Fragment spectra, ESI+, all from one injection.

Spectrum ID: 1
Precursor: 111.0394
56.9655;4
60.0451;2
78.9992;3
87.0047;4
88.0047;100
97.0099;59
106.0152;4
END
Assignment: No annotation. Retention time: 84 s.

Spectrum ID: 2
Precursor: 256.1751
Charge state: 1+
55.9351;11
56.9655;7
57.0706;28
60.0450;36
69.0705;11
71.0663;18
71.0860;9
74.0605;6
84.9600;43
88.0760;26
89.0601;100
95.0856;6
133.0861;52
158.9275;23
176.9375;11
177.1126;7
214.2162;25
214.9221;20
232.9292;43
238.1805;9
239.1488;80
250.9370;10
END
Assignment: Composition C10H26NO6+; not identified further. Retention time: 88 s.

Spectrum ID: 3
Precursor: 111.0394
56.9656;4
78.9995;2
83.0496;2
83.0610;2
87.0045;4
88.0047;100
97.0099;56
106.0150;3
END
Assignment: Unassigned. Retention time: 95 s.

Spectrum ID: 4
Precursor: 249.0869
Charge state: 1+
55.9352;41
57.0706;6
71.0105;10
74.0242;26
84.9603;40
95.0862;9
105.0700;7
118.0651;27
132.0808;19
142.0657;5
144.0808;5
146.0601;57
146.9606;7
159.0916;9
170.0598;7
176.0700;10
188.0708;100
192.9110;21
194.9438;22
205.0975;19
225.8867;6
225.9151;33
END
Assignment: Likely formula C12H12N2O4 ([M+H]+, ion C12H13N2O4+). Retention time: 100 s.
Candidates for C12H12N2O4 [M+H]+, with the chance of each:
  2-(carboxyamino)-3-(1H-indol-3-yl)propanoic acid, O=C(O)NC(Cc1c[nH]c2ccccc12)C(=O)O, p=0.11
  3-(2-amino-2-carboxyethyl)indole-1-carboxylic acid, NC(Cc1cn(C(=O)O)c2ccccc12)C(=O)O, p=0.03
  other, p=0.86

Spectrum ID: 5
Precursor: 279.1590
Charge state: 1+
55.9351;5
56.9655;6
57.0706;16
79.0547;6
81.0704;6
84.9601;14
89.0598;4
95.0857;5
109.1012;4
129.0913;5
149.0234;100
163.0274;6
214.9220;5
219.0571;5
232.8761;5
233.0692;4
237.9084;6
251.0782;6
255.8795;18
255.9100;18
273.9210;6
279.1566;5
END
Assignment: Likely formula C16H22O4 ([M+H]+, ion C16H23O4+). Likely class: Benzene and substituted derivatives. Retention time: 101 s.
Candidates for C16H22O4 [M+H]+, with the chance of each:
  Dibutyl phthalate, CCCCOC(=O)c1ccccc1C(=O)OCCCC, p=0.38
  Diisobutyl phthalate, CC(C)COC(=O)c1ccccc1C(=O)OCC(C)C, p=0.07
  Butyl isobutyl phthalate, CCCCOC(=O)c1ccccc1C(=O)OCC(C)C, p=0.03
  other, p=0.52

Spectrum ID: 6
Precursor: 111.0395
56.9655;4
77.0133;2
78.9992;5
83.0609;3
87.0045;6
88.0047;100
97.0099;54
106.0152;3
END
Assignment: Not annotated. Retention time: 118 s.

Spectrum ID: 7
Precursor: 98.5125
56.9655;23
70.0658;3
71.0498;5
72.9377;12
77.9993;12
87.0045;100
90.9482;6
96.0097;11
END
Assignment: Unknown. Retention time: 126 s.

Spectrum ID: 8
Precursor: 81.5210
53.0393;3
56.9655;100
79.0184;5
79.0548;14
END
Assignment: Unknown. Retention time: 157 s.

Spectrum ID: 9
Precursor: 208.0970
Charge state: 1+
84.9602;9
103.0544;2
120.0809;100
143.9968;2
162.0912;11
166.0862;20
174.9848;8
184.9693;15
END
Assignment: Putatively N-acetylphenylalanine (C11H13NO3, [M+H]+): CC(=O)NC(Cc1ccccc1)C(=O)O. Class: Carboxylic acids and derivatives. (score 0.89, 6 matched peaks). Retention time: 195 s.

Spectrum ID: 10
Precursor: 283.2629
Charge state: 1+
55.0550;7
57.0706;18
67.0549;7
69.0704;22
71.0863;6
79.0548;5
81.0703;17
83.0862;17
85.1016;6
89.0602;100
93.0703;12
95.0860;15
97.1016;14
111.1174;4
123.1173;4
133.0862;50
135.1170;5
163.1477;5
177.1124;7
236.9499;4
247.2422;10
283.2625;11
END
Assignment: Composition C18H35O2+; not identified further. Retention time: 200 s.

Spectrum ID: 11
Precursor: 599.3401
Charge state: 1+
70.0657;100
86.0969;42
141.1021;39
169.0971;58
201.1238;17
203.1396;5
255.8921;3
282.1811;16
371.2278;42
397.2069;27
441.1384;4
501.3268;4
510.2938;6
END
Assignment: Likely formula C27H46N6O9 ([M+H]+, ion C27H47N6O9+). Likely class: Polypeptides. Retention time: 207 s.

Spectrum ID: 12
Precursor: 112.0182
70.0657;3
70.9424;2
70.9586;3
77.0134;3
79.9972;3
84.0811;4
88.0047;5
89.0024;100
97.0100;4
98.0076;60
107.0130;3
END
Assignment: No annotation. Retention time: 209 s.

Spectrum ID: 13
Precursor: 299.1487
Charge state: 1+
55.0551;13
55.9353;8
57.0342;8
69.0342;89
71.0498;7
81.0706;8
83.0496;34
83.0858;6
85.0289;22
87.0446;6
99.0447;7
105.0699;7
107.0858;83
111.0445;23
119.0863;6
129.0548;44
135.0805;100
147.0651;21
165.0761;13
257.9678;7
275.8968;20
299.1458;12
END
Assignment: Likely formula C15H22O6 ([M+H]+, ion C15H23O6+). Retention time: 216 s.
Candidates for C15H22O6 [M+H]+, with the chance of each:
  Cc1ccc(C2OCC(O)C(C(O)C(O)CO)O2)cc1C, p=0.14
  Cc1ccc(C2OC(CO)C(O)C(C(O)CO)O2)cc1C, p=0.11
  Cc1ccc(C2OCC(O)C(C(O)C(O)CO)O2)c(C)c1, p=0.05
  other, p=0.70

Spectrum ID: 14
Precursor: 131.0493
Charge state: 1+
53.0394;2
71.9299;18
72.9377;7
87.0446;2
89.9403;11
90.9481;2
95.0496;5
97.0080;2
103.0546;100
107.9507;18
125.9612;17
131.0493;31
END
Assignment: Putatively Cinnamic acid (C9H8O2, [M+H-H2O]+): O=C(O)C=Cc1ccccc1. Class: Cinnamic acids and derivatives. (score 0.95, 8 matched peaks). Retention time: 220 s.

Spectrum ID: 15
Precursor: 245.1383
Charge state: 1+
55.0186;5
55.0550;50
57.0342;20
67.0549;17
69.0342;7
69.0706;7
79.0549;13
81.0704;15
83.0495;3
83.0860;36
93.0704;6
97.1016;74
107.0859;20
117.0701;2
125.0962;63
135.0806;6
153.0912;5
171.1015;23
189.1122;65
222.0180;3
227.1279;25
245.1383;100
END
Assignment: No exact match. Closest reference: Diethyl 2-methyl-3-oxosuccinate, CCOC(=O)C(=O)C(C)C(=O)OCC ([M+H]+ 203.0914), shifted by +42.0470 (+C3H6). Ion C12H21O5+, neutral C12H20O5. The scaffold is a hypothesis. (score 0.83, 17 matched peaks). Retention time: 220 s.

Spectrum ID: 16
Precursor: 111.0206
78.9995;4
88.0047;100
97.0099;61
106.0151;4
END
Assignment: No confident match or formula. Retention time: 229 s.

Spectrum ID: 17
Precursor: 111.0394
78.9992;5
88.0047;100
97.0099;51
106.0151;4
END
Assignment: Not annotated. Retention time: 256 s.

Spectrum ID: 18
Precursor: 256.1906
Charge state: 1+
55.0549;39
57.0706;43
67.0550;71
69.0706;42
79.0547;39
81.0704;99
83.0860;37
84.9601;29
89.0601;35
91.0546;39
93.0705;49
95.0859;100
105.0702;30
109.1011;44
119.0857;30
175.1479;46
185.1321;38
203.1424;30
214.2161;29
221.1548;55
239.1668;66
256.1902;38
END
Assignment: Composition C14H26NO3+; not identified further. Retention time: 274 s.

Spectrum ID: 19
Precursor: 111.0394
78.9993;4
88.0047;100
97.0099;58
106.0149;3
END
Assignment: No confident match or formula. Retention time: 288 s.

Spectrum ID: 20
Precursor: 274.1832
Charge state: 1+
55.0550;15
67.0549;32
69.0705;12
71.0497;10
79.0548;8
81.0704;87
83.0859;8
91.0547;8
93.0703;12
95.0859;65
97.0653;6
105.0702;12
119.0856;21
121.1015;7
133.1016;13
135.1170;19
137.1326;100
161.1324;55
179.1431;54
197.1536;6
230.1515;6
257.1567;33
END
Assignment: Composition C14H28NO2S+; not identified further. Retention time: 291 s.

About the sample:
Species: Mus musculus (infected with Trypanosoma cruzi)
Acquired on: Q Exactive
Run details: material: blood plasma; extract: methanol (100%); health: chronic Chagas disease; latitude and longitude as deposited: 35.19 N, 97.44 W; method: polar C18, positive mode, Q Exactive; treatment: benznidazole
Project: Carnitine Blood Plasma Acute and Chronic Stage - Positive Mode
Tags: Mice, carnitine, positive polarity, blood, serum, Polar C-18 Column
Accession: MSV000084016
